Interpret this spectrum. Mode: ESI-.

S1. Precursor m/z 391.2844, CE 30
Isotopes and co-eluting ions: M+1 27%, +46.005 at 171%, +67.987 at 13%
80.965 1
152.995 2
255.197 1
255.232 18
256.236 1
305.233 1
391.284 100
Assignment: The ion is C24H39O4-. Confidence 0.98. Eluted at 331 s.
Assigned peaks: m/z 391.284 precursor; m/z 255.232 C16H31O2- (C8H8O2 lost)
Possible structures for C24H40O4 [M-H]- (probability): 2-(3,4-dihydroxyphenyl)ethyl hexadecanoate, CCCCCCCCCCCCCCCC(=O)OCCc1ccc(O)c(O)c1 (0.13); other (0.87)

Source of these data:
Organism or sample type: Mus musculus
MS platform: Thermo Orbitrap Exploris 120
Sample: extract: 80% methanol-water; strain: C57BL/6J; treatment: sodium fluoride (gavage); time: 8 weeks; material: ileal contents; dose: 12 mg/kg
Title: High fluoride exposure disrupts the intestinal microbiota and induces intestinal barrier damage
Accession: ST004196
